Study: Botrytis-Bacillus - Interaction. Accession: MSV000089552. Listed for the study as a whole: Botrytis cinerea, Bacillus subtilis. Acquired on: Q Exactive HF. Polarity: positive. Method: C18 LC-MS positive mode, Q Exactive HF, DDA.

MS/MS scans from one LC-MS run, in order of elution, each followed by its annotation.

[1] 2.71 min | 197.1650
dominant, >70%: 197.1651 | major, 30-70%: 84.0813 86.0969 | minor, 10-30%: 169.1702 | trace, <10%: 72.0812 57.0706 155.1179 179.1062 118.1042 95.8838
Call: The ion is C11H21N2O+.
Peak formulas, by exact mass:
  197.1651 = precursor
  169.1702 = C10H21N2+
  155.1179 = C8H15N2O+
  86.0969 = C5H12N+
  84.0813 = C5H10N+
  72.0812 = C4H10N+
  57.0706 = C4H9+

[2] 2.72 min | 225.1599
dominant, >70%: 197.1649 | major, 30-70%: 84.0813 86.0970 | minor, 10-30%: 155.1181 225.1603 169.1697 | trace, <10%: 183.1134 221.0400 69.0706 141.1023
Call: The ion is C12H21N2O2+.
Peak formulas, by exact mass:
  225.1603 = precursor
  197.1649 = C11H21N2O+
  183.1134 = C9H15N2O2+
  169.1697 = C10H21N2+
  155.1181 = C8H15N2O+
  141.1023 = C7H13N2O+
  86.0970 = C5H12N+
  84.0813 = C5H10N+
  69.0706 = C5H9+

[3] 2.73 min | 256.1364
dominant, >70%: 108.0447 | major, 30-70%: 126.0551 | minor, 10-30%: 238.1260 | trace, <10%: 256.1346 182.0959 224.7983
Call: Ion C13H22NO2S+; neutral C13H21NO2S, RDBE 4; structure open.
Peak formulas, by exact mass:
  256.1346 = precursor
  238.1260 = C13H20NOS+
  126.0551 = C6H8NO2+
  108.0447 = C6H6NO+

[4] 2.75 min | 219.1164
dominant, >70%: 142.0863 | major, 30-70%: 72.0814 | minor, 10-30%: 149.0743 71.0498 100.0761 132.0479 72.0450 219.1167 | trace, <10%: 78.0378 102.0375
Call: Ion C9H19N2O2S+, likely [M+H]+ of C9H18N2O2S; structure open. Likely class: Carboxylic acids and derivatives.
Peak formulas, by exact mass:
  219.1167 = precursor
  149.0743 = C5H13N2OS+
  142.0863 = C7H12NO2+
  132.0479 = C5H10NOS+
  102.0375 = C4H8NS+
  100.0761 = C5H10NO+
  78.0378 = C2H8NS+
  72.0814 = C4H10N+
  72.0450 = C3H6NO+
  71.0498 = C4H7O+
Chance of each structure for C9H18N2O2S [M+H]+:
  CC(C)C(=O)NCCC(=O)NCCS (in silico) (0.16)
  N-[3-oxo-3-(2-sulfanylethylamino)propyl]butanamide, CCCC(=O)NCCC(=O)NCCS (0.08)
  none of these (0.76)

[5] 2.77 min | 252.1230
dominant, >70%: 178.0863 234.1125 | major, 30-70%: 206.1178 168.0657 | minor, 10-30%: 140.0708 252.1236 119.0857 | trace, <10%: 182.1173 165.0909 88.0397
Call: The ion is C13H18NO4+.
Peak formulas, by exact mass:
  252.1236 = precursor
  234.1125 = C13H16NO3+
  206.1178 = C12H16NO2+
  182.1173 = C10H16NO2+
  178.0863 = C10H12NO2+
  168.0657 = C8H10NO3+
  165.0909 = C10H13O2+
  140.0708 = C7H10NO2+
  119.0857 = C9H11+
  88.0397 = C3H6NO2+

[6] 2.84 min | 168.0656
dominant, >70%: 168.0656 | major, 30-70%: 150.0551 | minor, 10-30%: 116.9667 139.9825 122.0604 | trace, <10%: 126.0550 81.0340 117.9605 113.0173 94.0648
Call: Ion C8H10NO3+, likely [M+H]+ of C8H9NO3; structure open.
Peak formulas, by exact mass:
  168.0656 = precursor
  150.0551 = C8H8NO2+
  126.0550 = C6H8NO2+
  122.0604 = C7H8NO+
  94.0648 = C6H8N+
  81.0340 = C5H5O+
Chance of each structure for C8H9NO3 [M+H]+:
  Pyridoxal, Cc1ncc(CO)c(C=O)c1O (0.18)
  none of these (0.82)

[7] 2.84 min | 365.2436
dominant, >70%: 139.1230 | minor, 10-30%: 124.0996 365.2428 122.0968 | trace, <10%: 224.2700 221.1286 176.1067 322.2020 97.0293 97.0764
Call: The ion is C20H33N2O4+.
Peak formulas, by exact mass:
  365.2428 = precursor
  139.1230 = C8H15N2+
  122.0968 = C8H12N+

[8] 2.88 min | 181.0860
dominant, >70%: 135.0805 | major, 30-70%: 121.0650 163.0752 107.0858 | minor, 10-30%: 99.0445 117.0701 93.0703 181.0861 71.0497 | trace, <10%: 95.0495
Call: The ion is C10H13O3+.
Peak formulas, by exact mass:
  181.0861 = precursor
  163.0752 = C10H11O2+
  135.0805 = C9H11O+
  121.0650 = C8H9O+
  117.0701 = C9H9+
  107.0858 = C8H11+
  99.0445 = C5H7O2+
  95.0495 = C6H7O+
  93.0703 = C7H9+
  71.0497 = C4H7O+

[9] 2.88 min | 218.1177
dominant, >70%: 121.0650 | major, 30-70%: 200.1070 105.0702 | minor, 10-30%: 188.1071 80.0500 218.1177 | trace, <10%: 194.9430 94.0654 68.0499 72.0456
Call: Ion C13H16NO2+, likely [M+H]+ of C13H15NO2; structure open.
Peak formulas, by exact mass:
  218.1177 = precursor
  200.1070 = C13H14NO+
  188.1071 = C12H14NO+
  121.0650 = C8H9O+
  105.0702 = C8H9+
  94.0654 = C6H8N+
  80.0500 = C5H6N+
  68.0499 = C4H6N+
Chance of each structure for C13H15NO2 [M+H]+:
  OCc1cccn1CCc1ccc(O)cc1 (in silico) (0.14)
  [4-[[3-(hydroxymethyl)pyrrol-1-yl]methyl]phenyl]methanol, OCc1ccc(Cn2ccc(CO)c2)cc1 (0.05)
  none of these (0.81)

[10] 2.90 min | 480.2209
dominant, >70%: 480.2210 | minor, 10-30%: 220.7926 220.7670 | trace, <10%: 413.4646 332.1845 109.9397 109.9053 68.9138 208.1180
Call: Unassigned.

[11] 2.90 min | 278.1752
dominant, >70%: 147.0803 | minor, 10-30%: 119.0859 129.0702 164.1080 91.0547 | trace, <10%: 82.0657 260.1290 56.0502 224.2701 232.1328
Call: The ion is C16H24NO3+.
Peak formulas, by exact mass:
  232.1328 = C14H18NO2+
  164.1080 = C10H14NO+
  147.0803 = C10H11O+
  129.0702 = C10H9+
  119.0859 = C9H11+
  91.0547 = C7H7+
  82.0657 = C5H8N+
  56.0502 = C3H6N+

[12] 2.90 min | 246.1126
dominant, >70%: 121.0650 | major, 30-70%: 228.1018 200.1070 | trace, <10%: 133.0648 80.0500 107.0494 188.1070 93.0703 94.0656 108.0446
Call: The ion is C14H16NO3+.
Peak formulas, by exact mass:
  228.1018 = C14H14NO2+
  200.1070 = C13H14NO+
  188.1070 = C12H14NO+
  133.0648 = C9H9O+
  121.0650 = C8H9O+
  107.0494 = C7H7O+
  94.0656 = C6H8N+
  93.0703 = C7H9+
  80.0500 = C5H6N+

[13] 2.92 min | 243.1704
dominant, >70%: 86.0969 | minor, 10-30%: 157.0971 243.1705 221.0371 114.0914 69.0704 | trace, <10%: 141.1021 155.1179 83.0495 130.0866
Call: Ion C12H23N2O3+, likely [M+H]+ of C12H22N2O3; structure open.
Peak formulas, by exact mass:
  243.1705 = precursor
  157.0971 = C7H13N2O2+
  155.1179 = C8H15N2O+
  141.1021 = C7H13N2O+
  130.0866 = C6H12NO2+
  114.0914 = C6H12NO+
  86.0969 = C5H12N+
  83.0495 = C5H7O+
  69.0704 = C5H9+

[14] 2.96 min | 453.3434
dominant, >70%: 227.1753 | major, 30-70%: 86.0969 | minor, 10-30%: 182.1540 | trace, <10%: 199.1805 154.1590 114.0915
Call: The ion is C24H45N4O4+. Likely class: Carboxylic acids and derivatives.
Peak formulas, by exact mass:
  227.1753 = C12H23N2O2+
  199.1805 = C11H23N2O+
  182.1540 = C11H20NO+
  154.1590 = C10H20N+
  114.0915 = C6H12NO+
  86.0969 = C5H12N+

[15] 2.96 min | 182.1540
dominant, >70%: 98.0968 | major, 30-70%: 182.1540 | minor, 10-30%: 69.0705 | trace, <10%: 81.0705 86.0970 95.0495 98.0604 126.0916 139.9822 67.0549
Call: The ion is C11H20NO+. May be an in-source fragment. Possibly an in-source product of 14.
Peak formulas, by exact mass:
  182.1540 = precursor
  126.0916 = C7H12NO+
  98.0968 = C6H12N+
  98.0604 = C5H8NO+
  95.0495 = C6H7O+
  86.0970 = C5H12N+
  81.0705 = C6H9+
  69.0705 = C5H9+
  67.0549 = C5H7+

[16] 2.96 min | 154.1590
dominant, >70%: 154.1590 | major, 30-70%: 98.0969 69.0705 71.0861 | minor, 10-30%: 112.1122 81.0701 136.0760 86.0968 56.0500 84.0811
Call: The ion is C10H20N+.
Peak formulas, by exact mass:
  154.1590 = precursor
  112.1122 = C7H14N+
  98.0969 = C6H12N+
  86.0968 = C5H12N+
  84.0811 = C5H10N+
  81.0701 = C6H9+
  71.0861 = C5H11+
  69.0705 = C5H9+
  56.0500 = C3H6N+

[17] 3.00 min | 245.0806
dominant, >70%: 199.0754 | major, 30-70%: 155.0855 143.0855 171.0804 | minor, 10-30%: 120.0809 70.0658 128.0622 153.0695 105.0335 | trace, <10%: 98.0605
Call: Level 4: C14H12O4 | [M+H]+.
Peak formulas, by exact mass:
  199.0754 = C13H11O2+
  171.0804 = C12H11O+
  155.0855 = C12H11+
  153.0695 = C12H9+
  143.0855 = C11H11+
  128.0622 = C10H8+•
  105.0335 = C7H5O+

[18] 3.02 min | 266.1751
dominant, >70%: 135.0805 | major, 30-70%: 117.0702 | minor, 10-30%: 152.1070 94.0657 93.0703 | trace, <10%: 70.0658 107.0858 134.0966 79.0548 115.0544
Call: The ion is C15H24NO3+.
Peak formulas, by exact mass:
  152.1070 = C9H14NO+
  135.0805 = C9H11O+
  134.0966 = C9H12N+
  117.0702 = C9H9+
  115.0544 = C9H7+
  107.0858 = C8H11+
  94.0657 = C6H8N+
  93.0703 = C7H9+
  79.0548 = C6H7+
  70.0658 = C4H8N+

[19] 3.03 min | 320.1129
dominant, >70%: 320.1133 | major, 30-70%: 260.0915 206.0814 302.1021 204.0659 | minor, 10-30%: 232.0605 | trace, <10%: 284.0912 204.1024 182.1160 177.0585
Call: Ion C16H18NO6+, likely [M+H]+ of C16H17NO6; structure open.
Peak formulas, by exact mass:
  320.1133 = precursor
  302.1021 = C16H16NO5+
  260.0915 = C14H14NO4+
  232.0605 = C12H10NO4+
  206.0814 = C11H12NO3+
  204.1024 = C12H14NO2+
  204.0659 = C11H10NO3+

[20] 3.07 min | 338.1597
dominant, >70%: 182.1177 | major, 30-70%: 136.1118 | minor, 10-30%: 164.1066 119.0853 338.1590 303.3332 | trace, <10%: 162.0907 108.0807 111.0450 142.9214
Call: The ion is C17H24NO6+.
Peak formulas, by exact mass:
  338.1590 = precursor
  182.1177 = C10H16NO2+
  164.1066 = C10H14NO+
  162.0907 = C10H12NO+
  136.1118 = C9H14N+
  119.0853 = C9H11+
  111.0450 = C6H7O2+
  108.0807 = C7H10N+

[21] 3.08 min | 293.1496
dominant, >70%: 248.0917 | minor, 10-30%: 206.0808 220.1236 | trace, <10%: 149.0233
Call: Ion C15H21N2O4+, likely [M+H]+ of C15H20N2O4; structure open.
Peak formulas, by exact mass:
  248.0917 = C13H14NO4+
  206.0808 = C11H12NO3+

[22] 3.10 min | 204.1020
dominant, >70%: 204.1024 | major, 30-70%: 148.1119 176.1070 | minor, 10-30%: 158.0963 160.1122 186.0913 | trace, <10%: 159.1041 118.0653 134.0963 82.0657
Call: The ion is C12H14NO2+.
Peak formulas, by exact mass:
  204.1024 = precursor
  186.0913 = C12H12NO+
  176.1070 = C11H14NO+
  160.1122 = C11H14N+
  159.1041 = C11H13N+•
  158.0963 = C11H12N+
  148.1119 = C10H14N+
  134.0963 = C9H12N+
  118.0653 = C8H8N+
  82.0657 = C5H8N+

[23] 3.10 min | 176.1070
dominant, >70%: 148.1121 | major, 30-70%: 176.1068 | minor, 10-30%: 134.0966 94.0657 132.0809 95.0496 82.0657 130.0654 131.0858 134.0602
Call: The ion is C11H14NO+.
Peak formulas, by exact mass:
  176.1068 = precursor
  148.1121 = C10H14N+
  134.0966 = C9H12N+
  134.0602 = C8H8NO+
  132.0809 = C9H10N+
  131.0858 = C10H11+
  130.0654 = C9H8N+
  95.0496 = C6H7O+
  94.0657 = C6H8N+
  82.0657 = C5H8N+

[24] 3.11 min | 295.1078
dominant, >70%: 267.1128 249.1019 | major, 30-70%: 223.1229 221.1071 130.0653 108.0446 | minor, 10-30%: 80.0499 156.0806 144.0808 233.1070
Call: Ion C17H15N2O3+, likely [M+H]+ of C17H14N2O3; structure open.
Peak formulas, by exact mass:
  267.1128 = C16H15N2O2+
  249.1019 = C16H13N2O+
  233.1070 = C16H13N2+
  223.1229 = C15H15N2+
  221.1071 = C15H13N2+
  156.0806 = C11H10N+
  144.0808 = C10H10N+
  130.0653 = C9H8N+
  108.0446 = C6H6NO+
  80.0499 = C5H6N+
Chance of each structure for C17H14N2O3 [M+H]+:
  O=Cc1ccc2n1C(Cc1c[nH]c3ccccc13)C(=O)OC2 (0.10)
  O=Cc1ccc2n1C(C(=O)O)Cc1c([nH]c3ccccc13)C2 (in silico) (0.04)
  none of these (0.86)

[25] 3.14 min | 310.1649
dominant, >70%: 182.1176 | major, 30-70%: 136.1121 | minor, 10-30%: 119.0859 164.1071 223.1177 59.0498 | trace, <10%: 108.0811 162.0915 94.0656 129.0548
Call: The ion is C16H24NO5+.
Peak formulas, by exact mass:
  182.1176 = C10H16NO2+
  164.1071 = C10H14NO+
  162.0915 = C10H12NO+
  136.1121 = C9H14N+
  129.0548 = C6H9O3+
  119.0859 = C9H11+
  108.0811 = C7H10N+
  94.0656 = C6H8N+
  59.0498 = C3H7O+

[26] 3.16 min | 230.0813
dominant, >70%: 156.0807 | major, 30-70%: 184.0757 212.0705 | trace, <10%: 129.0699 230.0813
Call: C13H12NO3+ fits the precursor and fragments; [M+H]+ of C13H11NO3. Structure not assigned.
Peak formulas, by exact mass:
  230.0813 = precursor
  212.0705 = C13H10NO2+
  184.0757 = C12H10NO+
  156.0807 = C11H10N+
  129.0699 = C10H9+

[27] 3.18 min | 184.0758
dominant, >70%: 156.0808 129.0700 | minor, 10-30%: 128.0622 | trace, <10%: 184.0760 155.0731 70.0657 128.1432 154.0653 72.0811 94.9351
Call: The ion is C12H10NO+.
Peak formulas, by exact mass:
  184.0760 = precursor
  156.0808 = C11H10N+
  129.0700 = C10H9+
  128.0622 = C10H8+•

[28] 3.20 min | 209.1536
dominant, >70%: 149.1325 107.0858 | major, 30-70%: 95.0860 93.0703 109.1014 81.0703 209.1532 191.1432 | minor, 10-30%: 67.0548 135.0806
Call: The ion is C13H21O2+.
Peak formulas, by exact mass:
  209.1532 = precursor
  191.1432 = C13H19O+
  149.1325 = C11H17+
  135.0806 = C9H11O+
  109.1014 = C8H13+
  107.0858 = C8H11+
  95.0860 = C7H11+
  93.0703 = C7H9+
  81.0703 = C6H9+
  67.0548 = C5H7+

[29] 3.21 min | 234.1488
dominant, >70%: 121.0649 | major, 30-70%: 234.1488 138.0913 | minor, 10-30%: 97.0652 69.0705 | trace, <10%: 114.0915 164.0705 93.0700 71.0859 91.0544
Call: The ion is C14H20NO2+. Likely class: Phenols.
Peak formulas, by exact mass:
  234.1488 = precursor
  164.0705 = C9H10NO2+
  138.0913 = C8H12NO+
  121.0649 = C8H9O+
  114.0915 = C6H12NO+
  97.0652 = C6H9O+
  93.0700 = C7H9+
  69.0705 = C5H9+

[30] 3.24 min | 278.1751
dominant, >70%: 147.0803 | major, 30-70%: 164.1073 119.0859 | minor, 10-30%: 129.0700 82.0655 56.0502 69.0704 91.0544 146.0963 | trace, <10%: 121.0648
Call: The ion is C16H24NO3+.
Peak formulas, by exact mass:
  164.1073 = C10H14NO+
  147.0803 = C10H11O+
  146.0963 = C10H12N+
  129.0700 = C10H9+
  121.0648 = C8H9O+
  119.0859 = C9H11+
  91.0544 = C7H7+
  82.0655 = C5H8N+
  69.0704 = C5H9+
  56.0502 = C3H6N+

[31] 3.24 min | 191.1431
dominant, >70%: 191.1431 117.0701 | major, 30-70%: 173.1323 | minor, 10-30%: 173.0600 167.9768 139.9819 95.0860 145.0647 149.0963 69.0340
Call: The ion is C13H19O+.
Peak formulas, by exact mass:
  191.1431 = precursor
  173.1323 = C13H17+
  149.0963 = C10H13O+
  117.0701 = C9H9+
  95.0860 = C7H11+
  69.0340 = C4H5O+
Chance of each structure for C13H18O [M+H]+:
  Damascenone, CC=CC(=O)C1=C(C)C=CCC1(C)C (0.27)
  4-[(E)-but-2-enylidene]-3,5,5-trimethylcyclohex-2-en-1-one, CC=CC=C1C(C)=CC(=O)CC1(C)C (0.14)
  4,8,8a-trimethyl-1,4a,5,6-tetrahydronaphthalen-2-one, CC1=CC(=O)CC2(C)C(C)=CCCC12 (0.04)
  none of these (0.55)

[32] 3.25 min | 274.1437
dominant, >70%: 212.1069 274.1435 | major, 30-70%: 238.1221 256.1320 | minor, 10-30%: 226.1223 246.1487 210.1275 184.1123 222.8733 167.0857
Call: The ion is C16H20NO3+.
Peak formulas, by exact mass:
  274.1435 = precursor
  246.1487 = C15H20NO2+
  226.1223 = C15H16NO+
  212.1069 = C14H14NO+
  210.1275 = C15H16N+
  184.1123 = C13H14N+
  167.0857 = C13H11+

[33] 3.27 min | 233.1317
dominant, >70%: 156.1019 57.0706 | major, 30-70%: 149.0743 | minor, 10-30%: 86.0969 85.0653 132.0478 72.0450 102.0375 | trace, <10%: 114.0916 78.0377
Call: Ion C10H21N2O2S+, likely [M+H]+ of C10H20N2O2S; structure open. Likely class: Carboxylic acids and derivatives.
Peak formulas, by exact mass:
  156.1019 = C8H14NO2+
  149.0743 = C5H13N2OS+
  132.0478 = C5H10NOS+
  114.0916 = C6H12NO+
  102.0375 = C4H8NS+
  86.0969 = C5H12N+
  85.0653 = C5H9O+
  78.0377 = C2H8NS+
  72.0450 = C3H6NO+
  57.0706 = C4H9+
Chance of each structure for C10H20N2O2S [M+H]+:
  CCC(C)C(=O)NCCC(=O)NCCS (in silico) (0.15)
  none of these (0.85)

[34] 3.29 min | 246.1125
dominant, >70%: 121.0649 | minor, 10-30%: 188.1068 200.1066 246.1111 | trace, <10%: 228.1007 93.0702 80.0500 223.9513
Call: The ion is C14H16NO3+.
Peak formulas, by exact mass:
  246.1111 = precursor
  200.1066 = C13H14NO+
  188.1068 = C12H14NO+
  121.0649 = C8H9O+
  93.0702 = C7H9+

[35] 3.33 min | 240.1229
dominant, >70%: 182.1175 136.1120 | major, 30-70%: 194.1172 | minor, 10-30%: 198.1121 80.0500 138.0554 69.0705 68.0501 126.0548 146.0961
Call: Ion C12H18NO4+, likely [M+H]+ of C12H17NO4; structure open. Likely class: Carboxylic acids and derivatives.
Peak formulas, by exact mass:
  198.1121 = C10H16NO3+
  194.1172 = C11H16NO2+
  182.1175 = C10H16NO2+
  146.0961 = C10H12N+
  138.0554 = C7H8NO2+
  136.1120 = C9H14N+
  126.0548 = C6H8NO2+
  80.0500 = C5H6N+
  69.0705 = C5H9+
  68.0501 = C4H6N+
Chance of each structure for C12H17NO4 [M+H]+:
  2-[2-(2-hydroxyacetyl)pyrrol-1-yl]-3-methylpentanoic acid, CCC(C)C(C(=O)O)n1cccc1C(=O)CO (0.12)
  none of these (0.88)

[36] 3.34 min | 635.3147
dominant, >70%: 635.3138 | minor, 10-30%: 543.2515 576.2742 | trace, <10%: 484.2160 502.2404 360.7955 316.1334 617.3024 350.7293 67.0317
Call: No confident match or formula.

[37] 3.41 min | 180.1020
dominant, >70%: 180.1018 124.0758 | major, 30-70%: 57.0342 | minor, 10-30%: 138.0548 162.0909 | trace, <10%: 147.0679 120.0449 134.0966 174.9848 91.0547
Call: Ion C10H14NO2+, likely [M+H]+ of C10H13NO2; structure open.
Peak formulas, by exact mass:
  180.1018 = precursor
  162.0909 = C10H12NO+
  138.0548 = C7H8NO2+
  124.0758 = C7H10NO+
  120.0449 = C7H6NO+
  57.0342 = C3H5O+

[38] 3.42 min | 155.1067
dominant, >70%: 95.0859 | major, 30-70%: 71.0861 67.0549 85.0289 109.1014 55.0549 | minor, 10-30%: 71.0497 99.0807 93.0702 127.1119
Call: The ion is C9H15O2+.
Peak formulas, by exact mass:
  127.1119 = C8H15O+
  109.1014 = C8H13+
  99.0807 = C6H11O+
  95.0859 = C7H11+
  93.0702 = C7H9+
  85.0289 = C4H5O2+
  71.0861 = C5H11+
  71.0497 = C4H7O+
  67.0549 = C5H7+
  55.0549 = C4H7+
Chance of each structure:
  5-pentyl-3H-furan-2-one, CCCCCC1=CCC(=O)O1 as [M+H]+ (0.10)
  4-oxononanoic acid, CCCCCC(=O)CCC(=O)O as [M+H-H2O]+ (0.06)
  none of these (0.84)
